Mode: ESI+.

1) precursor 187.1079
159.1127 ... 689 (C7H15N2O2+ (CO lost)); 146.0600 ... 80; 142.0867 ... 97 (C7H12NO2+ (CH3NO lost)); 141.1012 ... 73; 133.0110 ... 62; 129.8936 ... 66; 127.0869 ... 96 (C6H11N2O+ (C2H4O2 lost)); 114.0917 ... 443 (C6H12NO+ (C2H3NO2 lost)); 87.0561 ... 314 (C3H7N2O+); 86.9188 ... 63; 86.0967 ... 92 (C5H12N+); 83.0120 ... 63; 72.0815 ... 1000 (C4H10N+); 70.0659 ... 250 (C4H8N+); 60.0452 ... 231 (C2H6NO+)
Result: The ion is C8H15N2O3+. Estimated probability 1.00. Observed at 121 s.

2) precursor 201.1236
201.1224 ... 89 (C9H17N2O3+ precursor); 173.1288 ... 1000 (C8H17N2O2+ (CO lost)); 156.1024 ... 138 (C8H14NO2+ (CH3NO lost)); 155.9751 ... 84; 129.1024 ... 95 (C6H13N2O+ (C3H4O2 lost)); 128.1075 ... 274 (C7H14NO+ (C2H3NO2 lost)); 110.0966 ... 79 (C7H12N+ (C2H5NO3 lost)); 101.0716 ... 418 (C4H9N2O+); 87.0558 ... 75 (C3H7N2O+); 86.0971 ... 579 (C5H12N+); 84.0451 ... 97 (C4H6NO+); 74.0607 ... 339 (C3H8NO+); 72.0815 ... 560 (C4H10N+); 60.0452 ... 121 (C2H6NO+)
Result: The ion is C9H17N2O3+. Class: Carboxylic acids and derivatives. Estimated probability 0.99. Observed at 121 s.

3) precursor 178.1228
178.1228 ... 1000 (C11H16NO+ precursor); 138.9337 ... 43; 120.0810 ... 45 (C8H10N+ (C3H6O lost)); 119.0494 ... 509 (C8H7O+ (C3H9N lost)); 91.0549 ... 154 (C7H7+ (C4H9NO lost)); 88.9485 ... 42; 87.0608 ... 40; 58.0660 ... 190 (C3H8N+); 56.0537 ... 43
Result: The ion is C11H16NO+. Estimated probability 1.00. Observed at 123 s.
Candidates for C11H16NO [M]+, with the chance of each: 0.34 (3-formylphenyl)methyl-trimethylazanium, C[N+](C)(C)Cc1cccc(C=O)c1 | 0.27 (2-formylphenyl)methyl-trimethylazanium, C[N+](C)(C)Cc1ccccc1C=O | 0.16 trimethyl(phenacyl)azanium, C[N+](C)(C)CC(=O)c1ccccc1 | 0.04 (4-formylphenyl)methyl-trimethylazanium, C[N+](C)(C)Cc1ccc(C=O)cc1 | 0.19 something else

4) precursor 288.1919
243.0113 ... 58; 175.1197 ... 131; 157.0976 ... 161 (C7H13N2O2+); 143.1183 ... 113 (C7H15N2O+); 137.1596 ... 46; 132.1016 ... 101 (C6H14NO2+); 129.1025 ... 1000 (C6H13N2O+); 121.0625 ... 49; 118.0864 ... 46 (C5H12NO2+); 102.8988 ... 44; 96.0177 ... 48; 90.9773 ... 88; 86.0971 ... 769 (C5H12N+); 72.0815 ... 374 (C4H10N+)
Result: C13H26N3O4+; most likely C13H25N3O4 as [M+H]+. No structure assigned. Estimated probability 0.97. Observed at 124 s.
Candidates for C13H25N3O4 [M+H]+, with the chance of each: 0.32 Gly-Val-Leu, CC(C)CC(NC(=O)C(NC(=O)CN)C(C)C)C(=O)O | 0.07 Gly-Val-Ile, CCC(C)C(NC(=O)C(NC(=O)CN)C(C)C)C(=O)O | 0.61 something else

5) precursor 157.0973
129.1025 ... 389 (C6H13N2O+ (CO lost)); 125.0030 ... 137; 115.9641 ... 55; 106.9924 ... 55; 97.0082 ... 56; 86.0970 ... 132 (C5H12N+ (C2HNO2 lost)); 74.9383 ... 37; 72.0815 ... 1000 (C4H10N+ (C3H3NO2 lost))
Result: The ion is C7H13N2O2+. Estimated probability 1.00. Observed at 125 s.

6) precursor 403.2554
290.1709 ... 131 (C12H24N3O5+); 272.1617 ... 31; 254.1501 ... 60 (C12H20N3O3+); 215.1392 ... 347 (C10H19N2O3+); 197.1285 ... 63 (C10H17N2O2+); 189.1235 ... 225 (C8H17N2O3+); 187.1443 ... 394 (C9H19N2O2+); 169.1335 ... 37; 159.0766 ... 217 (C6H11N2O3+); 152.1069 ... 47 (C9H14NO+); 143.1179 ... 113 (C7H15N2O+); 142.1228 ... 233 (C8H16NO+); 132.1021 ... 153 (C6H14NO2+); 131.0818 ... 68 (C5H11N2O2+); 86.0971 ... 1000 (C5H12N+); 74.0607 ... 120 (C3H8NO+)
Result: C18H35N4O6+; most likely C18H34N4O6 as [M+H]+. No structure assigned. Estimated probability 0.99. Observed at 153 s.

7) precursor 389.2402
314.2054 ... 34; 201.1234 ... 294 (C9H17N2O3+); 189.1236 ... 373 (C8H17N2O3+); 182.0814 ... 42 (C9H12NO3+); 173.1288 ... 691 (C8H17N2O2+); 164.0706 ... 68 (C9H10NO2+); 126.0921 ... 32; 120.0811 ... 34; 87.0560 ... 35; 86.0971 ... 1000 (C5H12N+); 84.0813 ... 40; 70.0660 ... 34
Result: C17H33N4O6+; most likely C17H32N4O6 as [M+H]+. No structure assigned. Estimated probability 0.97. Observed at 153 s.
Candidates for C17H32N4O6 [M+H]+, with the chance of each: 0.12 CC(C)CC(NC(=O)C(N)CO)C(=O)NC(CC(C)C)C(=O)NCC(=O)O (in silico) | 0.03 CCC(C)C(NC(=O)C(N)CO)C(=O)NC(CC(C)C)C(=O)NCC(=O)O (in silico) | 0.85 something else

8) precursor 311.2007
311.2007 ... 1000 (C21H27O2+ precursor); 293.1901 ... 276 (C21H25O+ (H2O lost)); 283.2058 ... 65 (C20H27O+ (CO lost)); 269.1900 ... 336 (C19H25O+ (C2H2O lost)); 267.1750 ... 74 (C19H23O+ (C2H4O lost)); 265.1954 ... 67 (C20H25+ (CH2O2 lost)); 253.1591 ... 58 (C18H21O+ (C3H6O lost)); 251.1797 ... 192 (C19H23+ (C2H4O2 lost)); 249.1642 ... 69 (C19H21+ (C2H6O2 lost)); 241.1587 ... 287 (C17H21O+ (C4H6O lost)); 237.1272 ... 41 (C17H17O+ (C4H10O lost)); 227.1433 ... 54 (C16H19O+ (C5H8O lost)); 223.1483 ... 80 (C17H19+ (C4H8O2 lost)); 211.1481 ... 46 (C16H19+); 209.1329 ... 124 (C16H17+); 197.1330 ... 51 (C15H17+); 195.1174 ... 79 (C15H15+); 183.1172 ... 196 (C14H15+); 171.1172 ... 100 (C13H15+); 157.1016 ... 63 (C12H13+); 145.1013 ... 47 (C11H13+); 85.0655 ... 727 (C5H9O+)
Result: The ion is C21H27O2+. Estimated probability 0.99. Observed at 158 s.

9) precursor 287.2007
287.2007 ... 1000 (C19H27O2+ precursor); 269.1900 ... 126 (C19H25O+ (H2O lost)); 241.1952 ... 51 (C18H25+ (CH2O2 lost)); 227.1796 ... 497 (C17H23+ (C2H4O2 lost)); 225.1641 ... 66 (C17H21+ (C2H6O2 lost)); 199.1484 ... 69 (C15H19+ (C4H8O2 lost)); 191.1068 ... 55 (C12H15O2+ (C7H12 lost)); 187.1484 ... 56 (C14H19+); 185.1327 ... 85 (C14H17+); 173.1331 ... 63 (C13H17+); 171.1169 ... 77 (C13H15+); 159.1169 ... 60 (C12H15+); 147.1171 ... 79 (C11H15+); 145.1014 ... 126 (C11H13+); 135.1171 ... 68 (C10H15+); 133.1013 ... 91 (C10H13+); 131.0859 ... 79 (C10H11+); 107.0860 ... 62 (C8H11+); 105.0704 ... 65 (C8H9+); 95.0861 ... 128 (C7H11+); 93.0705 ... 71 (C7H9+); 81.0705 ... 62 (C6H9+)
Result: The ion is C19H27O2+. Estimated probability 0.99. Observed at 158 s.

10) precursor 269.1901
269.1902 ... 1000 (C19H25O+ precursor); 251.1796 ... 156 (C19H23+ (H2O lost)); 241.1961 ... 40 (C18H25+ (CO lost)); 227.1796 ... 51 (C17H23+ (C2H2O lost)); 225.1637 ... 58 (C17H21+ (C2H4O lost)); 223.1478 ... 37 (C17H19+ (C2H6O lost)); 211.1481 ... 116 (C16H19+ (C3H6O lost)); 209.1324 ... 63 (C16H17+ (C3H8O lost)); 199.1487 ... 41 (C15H19+ (C4H6O lost)); 197.1332 ... 28; 195.1171 ... 106 (C15H15+ (C4H10O lost)); 185.1331 ... 62 (C14H17+ (C5H8O lost)); 183.1175 ... 60 (C14H15+ (C5H10O lost)); 181.1015 ... 28; 171.1172 ... 33 (C13H15+ (C6H10O lost)); 169.1017 ... 51 (C13H13+); 157.1014 ... 44 (C12H13+); 145.1014 ... 46 (C11H13+); 131.0859 ... 25; 95.0863 ... 31 (C7H11+); 93.0705 ... 46 (C7H9+); 85.0655 ... 728 (C5H9O+)
Result: The ion is C19H25O+. Estimated probability 1.00. Co-elutes with scan 8, which gives this ion as a fragment: possibly formed in the source. Observed at 159 s.

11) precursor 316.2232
299.2011 ... 70; 285.0721 ... 31; 280.1071 ... 39; 257.1898 ... 46; 203.1400 ... 57 (C9H19N2O3+); 185.1287 ... 216 (C9H17N2O2+); 157.1339 ... 744 (C8H17N2O+); 132.1021 ... 85 (C6H14NO2+); 120.0810 ... 33; 86.0971 ... 1000 (C5H12N+); 72.0816 ... 31
Result: C15H30N3O4+; most likely C15H29N3O4 as [M+H]+. No structure assigned. Estimated probability 0.98. Observed at 159 s.
Candidates for C15H29N3O4 [M+H]+, with the chance of each: 0.08 Ala-Ile-Ile, CCC(C)C(NC(=O)C(NC(=O)C(C)N)C(C)CC)C(=O)O | 0.06 Ala-Ile-Leu, CCC(C)C(NC(=O)C(C)N)C(=O)NC(CC(C)C)C(=O)O | 0.05 Ala-Leu-Ile, CCC(C)C(NC(=O)C(CC(C)C)NC(=O)C(C)N)C(=O)O | 0.03 Ala-Leu-Leu, CC(C)CC(NC(=O)C(CC(C)C)NC(=O)C(C)N)C(=O)O | 0.78 something else

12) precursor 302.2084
285.1850 ... 90; 243.1748 ... 91; 239.1795 ... 36; 225.1638 ... 60; 223.1490 ... 47; 199.1482 ... 39; 189.1241 ... 83 (C8H17N2O3+); 183.1171 ... 44; 171.1132 ... 152 (C8H15N2O2+); 169.1015 ... 42 (C13H13+); 157.1016 ... 32; 145.1016 ... 35; 143.1181 ... 586 (C7H15N2O+); 132.1019 ... 102 (C6H14NO2+); 86.0971 ... 1000 (C5H12N+); 85.0654 ... 156 (C5H9O+); 75.0560 ... 58 (C2H7N2O+); 69.0707 ... 51 (C5H9+)
Result: C14H28N3O4+; most likely C14H27N3O4 as [M+H]+. No structure assigned. Estimated probability 0.95. Observed at 159 s.
Candidates for C14H27N3O4 [M+H]+, with the chance of each: 0.17 Gly-Ile-Ile, CCC(C)C(NC(=O)C(NC(=O)CN)C(C)CC)C(=O)O | 0.05 Gly-Leu-Ile, CCC(C)C(NC(=O)C(CC(C)C)NC(=O)CN)C(=O)O | 0.04 Gly-Ile-Leu, CCC(C)C(NC(=O)CN)C(=O)NC(CC(C)C)C(=O)O | 0.74 something else

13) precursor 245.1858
245.1870 ... 57 (C12H25N2O3+ precursor); 202.0931 ... 32; 185.1650 ... 34; 147.1210 ... 33; 146.1178 ... 618 (C7H16NO2+ (C5H9NO lost)); 132.1022 ... 41 (C6H14NO2+); 86.0971 ... 529 (C5H12N+); 72.0816 ... 1000 (C4H10N+); 55.0552 ... 50 (C4H7+)
Result: C12H25N2O3+; most likely C12H24N2O3 as [M+H]+. No structure assigned. Class: Carboxylic acids and derivatives. Estimated probability 1.00. Observed at 160 s.

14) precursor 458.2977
327.2030 ... 117 (C15H27N4O4+); 231.1691 ... 97; 228.1345 ... 569 (C10H18N3O3+); 215.1396 ... 88 (C10H19N2O3+); 211.1080 ... 205 (C10H15N2O3+); 200.1397 ... 86 (C9H18N3O2+); 183.1135 ... 102 (C9H15N2O2+); 182.1293 ... 73 (C9H16N3O+); 133.1334 ... 36; 132.1023 ... 55 (C6H14NO2+); 117.1029 ... 252 (C5H13N2O+); 97.8532 ... 44; 86.0971 ... 250 (C5H12N+); 72.0815 ... 1000 (C4H10N+); 70.0659 ... 186 (C4H8N+); 62.8965 ... 33; 59.0031 ... 33; 55.0549 ... 50 (C4H7+)
Result: C21H40N5O6+; most likely C21H39N5O6 as [M+H]+. No structure assigned. Estimated probability 0.99. Observed at 162 s.
Candidates for C21H39N5O6 [M+H]+, with the chance of each: 0.07 CC(C)CC(NC(=O)C(NC(=O)C(CCC(N)=O)NC(=O)C(N)C(C)C)C(C)C)C(=O)O (in silico) | 0.03 CCC(C)C(NC(=O)C(NC(=O)C(CCC(N)=O)NC(=O)C(N)C(C)C)C(C)C)C(=O)O (in silico) | 0.90 something else

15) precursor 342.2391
342.2402 ... 67 (C17H32N3O4+ precursor); 230.1587 ... 93; 229.1768 ... 59; 229.1550 ... 1000 (C11H21N2O3+); 211.1451 ... 85 (C11H19N2O2+); 183.1488 ... 151 (C10H19N2O+); 183.1139 ... 31; 120.0815 ... 37; 86.0971 ... 340 (C5H12N+); 84.0816 ... 49 (C5H10N+); 72.0816 ... 81 (C4H10N+); 70.0659 ... 859 (C4H8N+)
Result: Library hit: diprotin A; C17H31N3O4; [M+H]+; CCC(C)C(N)C(=O)N1CCCC1C(=O)NC(C(=O)O)C(C)CC. A positional isomer or stereoisomer could give the same spectrum. Observed at 163 s.

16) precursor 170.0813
170.0816 ... 138 (C8H12NO3+ precursor); 143.1182 ... 295; 128.0710 ... 973 (C6H10NO2+ (C2H2O lost)); 112.0480 ... 53; 111.0446 ... 514 (C6H7O2+ (C2H5NO lost)); 110.0605 ... 549 (C6H8NO+ (C2H4O2 lost)); 100.0763 ... 188 (C5H10NO+ (C3H2O2 lost)); 86.0970 ... 1000 (C5H12N+ (C3O3 lost)); 83.0497 ... 127 (C5H7O+ (C3H5NO2 lost)); 82.0659 ... 156 (C5H8N+ (C3H4O3 lost)); 72.0817 ... 76 (C4H10N+ (C4H2O3 lost)); 69.0342 ... 109 (C4H5O+); 64.0105 ... 56; 53.0165 ... 53
Result: The ion is C8H12NO3+. Estimated probability 1.00. Observed at 165 s.

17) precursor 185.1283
157.1339 ... 111 (C8H17N2O+ (CO lost)); 86.0971 ... 1000 (C5H12N+ (C4H5NO2 lost)); 84.9605 ... 64; 72.0816 ... 99 (C4H10N+)
Result: The ion is C9H17N2O2+. Class: Carboxylic acids and derivatives. Estimated probability 1.00. Observed at 166 s.

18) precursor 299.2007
299.2010 ... 1000 (C20H27O2+ precursor); 281.1908 ... 562 (C20H25O+ (H2O lost)); 263.1803 ... 190 (C20H23+ (2 H2O lost)); 257.1902 ... 134 (C18H25O+ (C2H2O lost)); 241.1569 ... 48; 239.1797 ... 474 (C18H23+ (C2H4O2 lost)); 239.1438 ... 47 (C17H19O+ (C3H8O lost)); 237.1638 ... 135 (C18H21+ (C2H6O2 lost)); 235.1485 ... 51 (C18H19+ (C2H8O2 lost)); 215.1432 ... 79 (C15H19O+ (C5H8O lost)); 211.1507 ... 43; 207.1174 ... 77; 197.1324 ... 93 (C15H17+); 194.1875 ... 42; 183.1168 ... 71 (C14H15+); 145.1012 ... 74 (C11H13+); 143.0851 ... 59 (C11H11+); 131.0855 ... 46 (C10H11+); 100.8951 ... 50; 86.0971 ... 148; 85.0655 ... 504 (C5H9O+)
Result: Formula only (level 4): ion C20H27O2+; adduct uncertain. Observed at 166 s.

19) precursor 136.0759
136.0759 ... 1000 (C8H10NO+ precursor); 126.0555 ... 69; 119.0495 ... 236 (C8H7O+ (NH3 lost)); 108.0816 ... 71 (C7H10N+ (CO lost)); 107.0860 ... 34; 95.0602 ... 30; 95.0495 ... 77 (C6H7O+ (C2H3N lost)); 93.0703 ... 96 (C7H9+ (HNCO lost)); 91.0548 ... 410 (C7H7+ (CH3NO lost)); 86.0945 ... 30; 81.0705 ... 51 (C6H9+ (C2HNO lost)); 79.0546 ... 36 (C6H7+ (C2H3NO lost)); 55.9352 ... 33; 53.9398 ... 31
Result: The ion is C8H10NO+. Estimated probability 1.00. Observed at 172 s.

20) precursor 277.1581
229.1542 ... 70; 175.1176 ... 68; 146.1178 ... 404 (C7H16NO2+); 122.9856 ... 61; 122.9238 ... 54; 104.0534 ... 1000 (C4H10NS+); 86.9623 ... 54; 86.0972 ... 419 (C5H12N+); 74.0610 ... 156 (C3H8NO+); 61.0113 ... 64 (C2H5S+); 56.0503 ... 410 (C3H6N+)
Result: C12H25N2O3S+; most likely C12H24N2O3S as [M+H]+. No structure assigned. Estimated probability 0.99. Observed at 177 s.
Candidates for C12H24N2O3S [M+H]+, with the chance of each: 0.18 COC(=O)C(CC(C)C)NC(=O)C(N)CCSC (in silico) | 0.82 something else

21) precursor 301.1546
301.1555 ... 232 (C17H21N2O3+ precursor); 255.1141 ... 47 (C15H15N2O2+ (C2H6O lost)); 170.0602 ... 318 (C11H8NO+); 145.0849 ... 48; 144.0810 ... 1000 (C10H10N+); 130.0864 ... 128 (C6H12NO2+); 130.0654 ... 417 (C9H8N+); 120.0810 ... 94 (C8H10N+); 95.0862 ... 34; 86.0971 ... 304 (C5H12N+); 74.0244 ... 177 (C2H4NO2+); 70.0663 ... 32
Result: The ion is C17H21N2O3+. Estimated probability 0.99. Observed at 178 s.

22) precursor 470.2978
421.1522 ... 45; 300.1921 ... 50 (C14H26N3O4+); 253.7486 ... 37; 242.1494 ... 57; 230.1589 ... 74; 229.1550 ... 1000 (C11H21N2O3+); 197.1297 ... 54 (C10H17N2O2+); 187.1084 ... 52 (C8H15N2O3+); 171.1131 ... 151 (C8H15N2O2+); 169.0972 ... 57 (C8H13N2O2+); 143.1179 ... 187 (C7H15N2O+); 143.1085 ... 31; 136.0762 ... 39; 120.0813 ... 57 (C8H10N+); 119.8894 ... 34; 118.8383 ... 35; 86.0971 ... 146 (C5H12N+); 84.0450 ... 47 (C4H6NO+); 72.0814 ... 38; 70.0659 ... 677 (C4H8N+)
Result: C22H40N5O6+; most likely C22H39N5O6 as [M+H]+. No structure assigned. Class: Polypeptides. Estimated probability 0.97. Observed at 179 s.

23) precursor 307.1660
289.1546 ... 82 (C16H21N2O3+ (H2O lost)); 182.0815 ... 193 (C9H12NO3+); 170.0815 ... 48 (C8H12NO3+); 166.0871 ... 37; 165.0737 ... 51; 164.0707 ... 1000 (C9H10NO2+); 152.0710 ... 179 (C8H10NO2+); 148.8532 ... 31; 138.0914 ... 365 (C8H12NO+); 136.0758 ... 121 (C8H10NO+); 126.0922 ... 51 (C7H12NO+); 124.0759 ... 98 (C7H10NO+); 81.0704 ... 47 (C6H9+)
Result: The ion is C16H23N2O4+. Estimated probability 0.99. Observed at 180 s.

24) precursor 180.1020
180.1021 ... 1000 (C10H14NO2+ precursor); 162.0913 ... 49 (C10H12NO+ (H2O lost)); 140.0686 ... 16; 138.0916 ... 168 (C8H12NO+ (C2H2O lost)); 136.1122 ... 31 (C9H14N+ (CO2 lost)); 134.0963 ... 24 (C9H12N+ (CH2O2 lost)); 134.0127 ... 10; 125.0929 ... 9; 121.0890 ... 90 (C8H11N+•); 120.0811 ... 156 (C8H10N+ (C2H4O2 lost)); 110.0973 ... 28 (C7H12N+ (C3H2O2 lost)); 93.0710 ... 10 (C7H9+ (C3H5NO2 lost)); 71.0636 ... 7; 56.9657 ... 10
Result: The ion is C10H14NO2+. Estimated probability 0.99. Observed at 181 s.

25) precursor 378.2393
213.1600 ... 203 (C11H21N2O2+); 185.1650 ... 566 (C10H21N2O+); 166.0868 ... 46 (C9H12NO2+); 120.0810 ... 243 (C8H10N+); 86.0971 ... 1000 (C5H12N+); 84.0812 ... 42 (C5H10N+); 72.0816 ... 326 (C4H10N+); 70.0657 ... 78 (C4H8N+)
Result: C20H32N3O4+; most likely C20H31N3O4 as [M+H]+. No structure assigned. Estimated probability 1.00. Observed at 183 s.
Candidates for C20H31N3O4 [M+H]+, with the chance of each: 0.44 Ile-Val-Phe, CCC(C)C(N)C(=O)NC(C(=O)NC(Cc1ccccc1)C(=O)O)C(C)C | 0.04 Leu-Val-Phe, CC(C)CC(N)C(=O)NC(C(=O)NC(Cc1ccccc1)C(=O)O)C(C)C | 0.03 Val-Ile-Phe, CCC(C)C(NC(=O)C(N)C(C)C)C(=O)NC(Cc1ccccc1)C(=O)O | 0.49 something else

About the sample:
Species: Rattus norvegicus
Mass spectrometer: Q Exactive
Run details: sleep: sleep deprivation; strain: Sprague Dawley; material: feces; time: time point 4; method: C18 reverse phase, positive mode, Q Exactive; latitude and longitude as deposited: 42.06 N, 87.67 W; treatment: prebiotic diet (GOS and polydextrose); extract: methanol-water methanol-water (1:1)
Title: ONR Primary - Stool and Plasma
MassIVE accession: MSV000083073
